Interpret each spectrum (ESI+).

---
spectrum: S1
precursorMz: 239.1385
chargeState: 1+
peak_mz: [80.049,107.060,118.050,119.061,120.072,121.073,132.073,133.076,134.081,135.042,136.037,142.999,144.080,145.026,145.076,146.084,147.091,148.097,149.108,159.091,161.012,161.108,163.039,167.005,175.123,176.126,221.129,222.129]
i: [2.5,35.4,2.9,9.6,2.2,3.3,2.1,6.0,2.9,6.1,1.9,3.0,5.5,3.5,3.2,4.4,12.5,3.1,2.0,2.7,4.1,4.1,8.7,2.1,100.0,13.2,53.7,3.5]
ann: [null,"C6H7N2+",null,"C7H7N2+",null,null,null,"C8H9N2+",null,null,null,null,"C10H10N+ (C2H9NO3 lost)",null,null,null,"C9H11N2+ (C3H8O3 lost)",null,null,null,null,null,null,null,"C11H15N2+ (CH2O2 + H2O lost)",null,"C12H17N2O2+ (H2O lost)",null]
Interpretation: Likely formula C12H18N2O3 ([M+H]+, ion C12H19N2O3+). RT = 2.4 min

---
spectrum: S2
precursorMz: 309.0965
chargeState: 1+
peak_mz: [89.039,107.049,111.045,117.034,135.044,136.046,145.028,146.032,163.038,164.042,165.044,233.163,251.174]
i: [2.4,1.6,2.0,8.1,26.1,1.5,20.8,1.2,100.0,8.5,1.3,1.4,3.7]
ann: [null,null,null,"C8H5O+","C8H7O2+",null,"C9H5O2+",null,"C9H7O3+",null,null,null,null]
Interpretation: Ion formula C15H17O7+; adduct and structure open. Class: Cinnamic acids and derivatives. RT = 2.6 min

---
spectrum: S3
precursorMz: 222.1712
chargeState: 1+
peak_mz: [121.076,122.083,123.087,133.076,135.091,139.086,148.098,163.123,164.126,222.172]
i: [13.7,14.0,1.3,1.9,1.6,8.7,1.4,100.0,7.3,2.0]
ann: ["C7H9N2+","C7H10N2+•",null,null,null,null,null,"C10H15N2+ (CH5N3 lost)",null,"C11H20N5+ precursor"]
Interpretation: Likely formula C11H19N5 ([M+H]+, ion C11H20N5+). Class: Diazines. RT = 2.0 min

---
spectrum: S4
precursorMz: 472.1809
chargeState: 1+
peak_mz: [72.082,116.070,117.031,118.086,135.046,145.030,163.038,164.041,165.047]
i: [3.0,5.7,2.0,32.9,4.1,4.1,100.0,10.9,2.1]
ann: [null,"C5H10NO2+",null,"C5H12NO2+",null,null,"C9H7O3+",null,null]
Interpretation: Ion formula C21H30NO11+; adduct and structure open. RT = 2.1 min

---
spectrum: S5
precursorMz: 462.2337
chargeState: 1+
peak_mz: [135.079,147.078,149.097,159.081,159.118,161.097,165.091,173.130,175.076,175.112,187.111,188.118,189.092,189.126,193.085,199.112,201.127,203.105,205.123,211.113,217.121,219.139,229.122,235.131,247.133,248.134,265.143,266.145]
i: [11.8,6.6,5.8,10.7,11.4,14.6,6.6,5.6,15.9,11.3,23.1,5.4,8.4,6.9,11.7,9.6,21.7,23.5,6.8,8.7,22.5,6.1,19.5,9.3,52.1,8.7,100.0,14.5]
ann: ["C9H11O+",null,null,"C11H11O+","C12H15+","C11H13O+","C10H13O2+",null,"C11H11O2+","C12H15O+","C13H15O+",null,"C12H13O2+","C13H17O+","C11H13O3+","C14H15O+","C14H17O+","C13H15O2+","C13H17O2+","C15H15O+","C14H17O2+",null,"C15H17O2+",null,"C15H19O3+",null,"C15H21O4+",null]
Interpretation: Likely formula C21H32O10 ([M+NH4]+, ion C21H36NO10+). RT = 1.9 min.
Chance of each structure for C21H32O10 [M+NH4]+: dihydrophaseic acid 4-O-glucoside, CC(C=CC1(O)C2(C)COC1(C)CC(OC1OC(CO)C(O)C(O)C1O)C2)=CC(=O)O, p=0.27; CC1C2(OC3OC(CO)C(O)C(O)C3O)CC34CC(=O)OC3(CC(O)C4C)C1(C)CO2, p=0.05; other, p=0.68

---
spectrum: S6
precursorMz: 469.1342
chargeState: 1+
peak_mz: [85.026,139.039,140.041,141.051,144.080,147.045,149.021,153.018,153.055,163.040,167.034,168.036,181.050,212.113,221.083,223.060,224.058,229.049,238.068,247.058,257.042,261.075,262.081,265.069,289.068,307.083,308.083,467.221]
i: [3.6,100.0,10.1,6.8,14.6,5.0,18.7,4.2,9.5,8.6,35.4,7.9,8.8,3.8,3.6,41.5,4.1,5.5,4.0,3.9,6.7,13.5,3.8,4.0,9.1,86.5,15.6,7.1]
ann: [null,"C7H7O3+",null,null,null,"C9H7O2+",null,"C7H5O4+","C8H9O3+","C9H7O3+","C8H7O4+",null,"C9H9O4+",null,null,"C11H11O5+",null,"C13H9O4+",null,null,null,"C14H13O5+",null,null,null,"C15H15O7+",null,null]
Interpretation: Likely formula C21H24O12 ([M+H]+, ion C21H25O12+). RT = 1.6 min

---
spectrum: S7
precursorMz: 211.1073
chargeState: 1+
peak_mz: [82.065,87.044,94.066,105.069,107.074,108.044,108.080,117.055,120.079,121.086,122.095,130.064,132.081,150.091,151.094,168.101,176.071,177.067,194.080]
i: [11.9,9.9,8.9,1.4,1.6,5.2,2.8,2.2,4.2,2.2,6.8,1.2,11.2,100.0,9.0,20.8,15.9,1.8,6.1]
ann: ["C5H8N+","C4H7O2+","C6H8N+",null,null,"C6H6NO+",null,null,null,null,"C8H12N+ (C2H3NO3 lost)",null,"C9H10N+ (CH5NO3 lost)","C9H12NO+ (CH3NO2 lost)",null,"C9H14NO2+ (HNCO lost)","C10H10NO2+ (H2O + NH3 lost)",null,"C10H12NO3+ (NH3 lost)"]
Interpretation: Likely formula C10H14N2O3 ([M+H]+, ion C10H15N2O3+). RT = 2.5 min

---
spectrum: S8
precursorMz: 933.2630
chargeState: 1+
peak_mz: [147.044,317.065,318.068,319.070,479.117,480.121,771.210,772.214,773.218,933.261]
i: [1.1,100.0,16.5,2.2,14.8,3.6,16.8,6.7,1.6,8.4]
ann: [null,"C16H13O7+",null,null,"C22H23O12+",null,"C37H39O18+",null,null,"C43H49O23+ precursor"]
Interpretation: Putatively Petunidin-3-coumaroyl rutinoside-5-glucoside (C43H49O23, [M]+): COc1cc(-c2[o+]c3cc(O)cc(OC4OC(CO)C(O)C(O)C4O)c3cc2OC2OC(COC3OC(C)C(OC(=O)C=Cc4ccc(O)cc4)C(O)C3O)C(O)C(O)C2O)cc(O)c1O A positional isomer or stereoisomer could give the same spectrum. Class: Phenylpropanoids and polyketides / Flavonoids. RT = 3.0 min

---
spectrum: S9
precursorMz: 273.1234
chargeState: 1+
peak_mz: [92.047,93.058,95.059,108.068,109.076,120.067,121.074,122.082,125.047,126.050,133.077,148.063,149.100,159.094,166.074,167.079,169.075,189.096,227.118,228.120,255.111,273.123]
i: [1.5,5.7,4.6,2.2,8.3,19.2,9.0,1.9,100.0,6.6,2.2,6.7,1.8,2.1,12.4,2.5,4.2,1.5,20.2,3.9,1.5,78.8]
ann: [null,null,"C5H7N2+",null,"C6H9N2+","C7H8N2+•",null,null,"C6H7NO2+•",null,null,null,null,null,"C8H10N2O2+•",null,"C11H9N2+",null,"C14H15N2O+ (CH2O2 lost)",null,null,"C15H17N2O3+ precursor"]
Interpretation: Likely formula C15H16N2O3 ([M+H]+, ion C15H17N2O3+). RT = 1.6 min

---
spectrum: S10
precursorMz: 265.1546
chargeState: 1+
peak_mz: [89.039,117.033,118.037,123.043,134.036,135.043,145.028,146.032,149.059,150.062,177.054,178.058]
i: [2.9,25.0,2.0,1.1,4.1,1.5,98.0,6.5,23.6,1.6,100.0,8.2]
ann: ["C7H5+","C8H5O+",null,null,null,"C8H7O2+","C9H5O2+",null,"C9H9O2+ (*C=Cc1ccc(O)c(OC)c1)",null,"C10H9O3+ feruloyl acylium",null]
Interpretation: Neutral formula C14H20N2O3 ([M+H]+); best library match Feruloylputrescine, SMILES COc1cc(C=CC(=O)NCCCCN)ccc1O. Class: Phenylpropanoids and polyketides > Cinnamic acids and derivatives. RT = 2.0 min

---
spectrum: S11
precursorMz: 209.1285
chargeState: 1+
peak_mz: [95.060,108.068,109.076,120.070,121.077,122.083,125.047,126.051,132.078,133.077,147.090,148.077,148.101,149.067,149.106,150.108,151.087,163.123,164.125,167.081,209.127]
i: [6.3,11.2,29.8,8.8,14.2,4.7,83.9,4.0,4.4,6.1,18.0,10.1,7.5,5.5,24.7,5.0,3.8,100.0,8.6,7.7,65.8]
ann: ["C5H7N2+","C6H8N2+•","C6H9N2+",null,"C7H9N2+ (C4H8O2 lost)",null,"C6H7NO2+•",null,null,"C8H9N2+ (C3H8O2 lost)",null,"C9H10NO+ (C2H7NO lost)",null,null,"C9H13N2+ (C2H4O2 lost)",null,null,"C10H15N2+ (CH2O2 lost)",null,"C8H11N2O2+ (C3H6 lost)","C11H17N2O2+ precursor"]
Interpretation: Ion formula C11H17N2O2+; adduct and structure open. Class: Carboxylic acids and derivatives. RT = 1.8 min

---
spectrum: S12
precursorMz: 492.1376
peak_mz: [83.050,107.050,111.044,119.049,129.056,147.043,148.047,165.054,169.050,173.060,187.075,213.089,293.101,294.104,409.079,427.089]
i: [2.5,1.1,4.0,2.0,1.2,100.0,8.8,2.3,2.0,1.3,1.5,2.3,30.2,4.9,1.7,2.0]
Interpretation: Unknown. RT = 2.9 min

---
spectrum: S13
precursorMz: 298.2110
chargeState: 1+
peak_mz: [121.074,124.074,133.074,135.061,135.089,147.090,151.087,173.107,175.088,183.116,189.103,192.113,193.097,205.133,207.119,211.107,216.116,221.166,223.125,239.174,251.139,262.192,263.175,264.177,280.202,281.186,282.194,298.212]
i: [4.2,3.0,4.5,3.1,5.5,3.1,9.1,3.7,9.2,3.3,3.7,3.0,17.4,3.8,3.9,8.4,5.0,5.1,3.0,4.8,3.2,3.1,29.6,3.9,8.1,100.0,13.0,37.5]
ann: [null,null,null,null,null,null,"C8H11N2O+",null,null,null,null,null,null,null,null,"C10H15N2O3+ (C5H13N lost)",null,null,null,"C13H23N2O2+ (C2H5NO lost)",null,null,"C15H23N2O2+ (H2O + NH3 lost)",null,"C15H26N3O2+ (H2O lost)","C15H25N2O3+ (NH3 lost)","C15H26N2O3+•",null]
Interpretation: Ion formula C15H28N3O3+; adduct and structure open. RT = 2.3 min

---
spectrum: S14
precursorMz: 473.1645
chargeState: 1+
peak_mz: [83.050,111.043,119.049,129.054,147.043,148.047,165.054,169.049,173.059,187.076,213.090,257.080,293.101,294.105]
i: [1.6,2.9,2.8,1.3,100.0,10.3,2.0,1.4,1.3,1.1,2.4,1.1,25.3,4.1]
ann: [null,null,null,null,"C9H7O2+",null,null,null,null,null,null,null,"C15H17O6+",null]
Interpretation: Likely formula C21H28O12 ([M+H]+, ion C21H29O12+). RT = 2.9 min.
Chance of each structure for C21H28O12 [M+H]+: CC1OC(OCC2OC(O)C(O)C(O)C2O)C(O)C(O)C1OC(=O)C=Cc1ccc(O)cc1 (in silico), p=0.10; CC1OC(OCC2OC(O)C(O)C(O)C2O)C(OC(=O)C=Cc2ccc(O)cc2)C(O)C1O (in silico), p=0.05; other, p=0.85

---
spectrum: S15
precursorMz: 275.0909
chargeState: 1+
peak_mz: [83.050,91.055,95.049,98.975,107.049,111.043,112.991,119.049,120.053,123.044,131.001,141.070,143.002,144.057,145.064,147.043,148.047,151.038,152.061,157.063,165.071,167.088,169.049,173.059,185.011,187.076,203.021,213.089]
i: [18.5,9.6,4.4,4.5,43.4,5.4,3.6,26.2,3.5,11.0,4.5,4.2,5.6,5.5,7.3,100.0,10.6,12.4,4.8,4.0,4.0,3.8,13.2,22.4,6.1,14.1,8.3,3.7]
ann: ["C5H7O+","C7H7+","C6H7O+",null,"C7H7O+","C6H7O2+",null,"C8H7O+",null,"C7H7O2+",null,"C11H9+",null,null,"C10H9O+","C9H7O2+",null,"C8H7O3+",null,"C11H9O+",null,null,"C8H9O4+","C11H9O2+",null,"C12H11O2+ (C3H4O3 lost)",null,null]
Interpretation: Ion formula C15H15O5+; adduct and structure open. RT = 2.9 min

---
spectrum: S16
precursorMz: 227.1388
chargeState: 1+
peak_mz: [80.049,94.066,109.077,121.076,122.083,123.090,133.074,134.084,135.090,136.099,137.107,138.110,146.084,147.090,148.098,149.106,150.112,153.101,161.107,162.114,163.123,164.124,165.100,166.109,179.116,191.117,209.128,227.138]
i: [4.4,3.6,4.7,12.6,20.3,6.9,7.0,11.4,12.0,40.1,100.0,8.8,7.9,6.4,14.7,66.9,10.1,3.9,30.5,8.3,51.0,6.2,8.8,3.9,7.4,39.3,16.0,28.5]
ann: ["C5H6N+",null,null,"C7H9N2+","C7H10N2+•","C7H11N2+",null,"C8H10N2+•","C8H11N2+ (C3H8O3 lost)","C8H12N2+•","C8H13N2+ (C3H6O3 lost)",null,null,null,"C9H12N2+•","C9H13N2+ (C2H6O3 lost)",null,null,"C10H13N2+ (CH6O3 lost)",null,"C10H15N2+ (CH2O2 + H2O lost)",null,null,null,"C10H15N2O+ (CH4O2 lost)","C11H15N2O+ (2 H2O lost)","C11H17N2O2+ (H2O lost)","C11H19N2O3+ precursor"]
Interpretation: Ion formula C11H19N2O3+; adduct and structure open. Class: Diazines. RT = 1.8 min

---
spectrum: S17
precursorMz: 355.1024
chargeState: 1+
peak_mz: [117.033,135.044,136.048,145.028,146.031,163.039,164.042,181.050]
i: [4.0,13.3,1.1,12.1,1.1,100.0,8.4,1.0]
ann: ["C8H5O+","C8H7O2+",null,"C9H5O2+",null,"C9H7O3+",null,null]
Interpretation: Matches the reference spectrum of Chlorogenic Acid. Formula C16H18O9, ion [M+H]+, structure O=C(C=Cc1ccc(O)c(O)c1)OC1CC(O)(C(=O)O)CC(O)C1O. Alternative with the same formula: Cryptochlorogenic acid (O=C(C=Cc1ccc(O)c(O)c1)OC1C(O)CC(O)(C(=O)O)CC1O). RT = 2.0 min

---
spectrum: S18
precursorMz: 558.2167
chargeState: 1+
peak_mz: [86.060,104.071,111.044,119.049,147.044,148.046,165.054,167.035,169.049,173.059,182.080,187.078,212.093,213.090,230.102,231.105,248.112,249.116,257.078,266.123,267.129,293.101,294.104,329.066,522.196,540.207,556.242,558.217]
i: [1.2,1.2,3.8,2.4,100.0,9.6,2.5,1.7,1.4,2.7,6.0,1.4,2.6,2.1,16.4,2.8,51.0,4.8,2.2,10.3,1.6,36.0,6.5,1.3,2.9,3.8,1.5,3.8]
ann: [null,null,null,null,"C9H7O2+",null,null,null,null,null,"C9H12NO3+",null,null,null,"C10H16NO5+",null,"C10H18NO6+",null,null,"C10H20NO7+",null,"C15H17O6+",null,null,null,null,null,"C25H36NO13+ precursor"]
Interpretation: Likely formula C25H35NO13 ([M+H]+, ion C25H36NO13+). RT = 2.9 min

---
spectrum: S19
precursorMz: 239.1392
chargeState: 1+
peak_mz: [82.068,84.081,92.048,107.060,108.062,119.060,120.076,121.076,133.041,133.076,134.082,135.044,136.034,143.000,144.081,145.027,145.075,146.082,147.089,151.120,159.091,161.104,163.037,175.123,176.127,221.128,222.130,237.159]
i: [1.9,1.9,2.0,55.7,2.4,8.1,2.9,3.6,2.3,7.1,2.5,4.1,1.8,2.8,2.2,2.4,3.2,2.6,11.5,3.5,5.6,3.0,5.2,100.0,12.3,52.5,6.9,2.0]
ann: [null,null,null,"C6H7N2+",null,"C7H7N2+",null,null,null,"C8H9N2+",null,"C8H7O2+",null,null,null,null,null,null,null,null,"C10H11N2+ (C2H8O3 lost)",null,null,"C11H15N2+ (CH2O2 + H2O lost)",null,"C12H17N2O2+ (H2O lost)",null,null]
Interpretation: Likely formula C12H18N2O3 ([M+H]+, ion C12H19N2O3+). RT = 2.4 min

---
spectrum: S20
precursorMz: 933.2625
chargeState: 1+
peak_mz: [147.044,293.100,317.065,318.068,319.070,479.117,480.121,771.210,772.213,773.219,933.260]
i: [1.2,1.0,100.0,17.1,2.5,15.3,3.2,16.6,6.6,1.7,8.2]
ann: [null,null,"C16H13O7+",null,null,"C22H23O12+",null,"C37H39O18+",null,null,"C43H49O23+ precursor"]
Interpretation: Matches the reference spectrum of Petunidin-3-coumaroyl rutinoside-5-glucoside. Formula C43H49O23, ion [M]+, structure COc1cc(-c2[o+]c3cc(O)cc(OC4OC(CO)C(O)C(O)C4O)c3cc2OC2OC(COC3OC(C)C(OC(=O)C=Cc4ccc(O)cc4)C(O)C3O)C(O)C(O)C2O)cc(O)c1O. Isomers are not excluded. RT = 3.0 min

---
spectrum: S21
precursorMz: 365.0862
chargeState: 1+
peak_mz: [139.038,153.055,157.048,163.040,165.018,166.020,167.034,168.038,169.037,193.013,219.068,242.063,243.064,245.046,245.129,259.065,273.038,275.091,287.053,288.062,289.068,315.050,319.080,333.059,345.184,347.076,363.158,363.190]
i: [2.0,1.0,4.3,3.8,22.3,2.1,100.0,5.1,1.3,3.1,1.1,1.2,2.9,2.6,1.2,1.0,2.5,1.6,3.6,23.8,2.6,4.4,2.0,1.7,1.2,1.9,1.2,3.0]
ann: [null,null,"C7H9O4+",null,"C8H5O4+",null,"C8H7O4+",null,null,null,null,null,null,null,null,null,null,null,null,"C15H12O6+•",null,"C16H11O7+ (CH6O2 lost)",null,null,null,null,null,null]
Interpretation: Ion formula probably C17H17O9+. RT = 2.5 min

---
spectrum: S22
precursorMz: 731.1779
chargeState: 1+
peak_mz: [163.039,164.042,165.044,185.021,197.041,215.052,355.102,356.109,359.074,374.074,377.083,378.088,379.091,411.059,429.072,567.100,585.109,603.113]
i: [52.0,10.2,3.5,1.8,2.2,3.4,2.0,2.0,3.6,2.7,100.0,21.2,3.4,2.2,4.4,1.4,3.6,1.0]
ann: ["C9H7O3+",null,null,null,null,null,null,null,null,null,null,null,null,null,"C10H21O18+",null,null,null]
Interpretation: Ion formula C32H36NaO18+; adduct and structure open. Class: Organooxygen compounds. RT = 2.2 min

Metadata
Source: Solanum tuberosum
MS platform: maXis
Study design: Metabolite profiling of potato samples, probably covering several varieties or preparations with three replicates each. The runs include blanks and standard mixes.
Preparation in this study: C18 reversed-phase UHPLC on a Bruker maXis Impact, positive polarity, LC-MS and LC-MS/MS.
Method: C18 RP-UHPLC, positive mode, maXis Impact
Data set: Food potato 2018
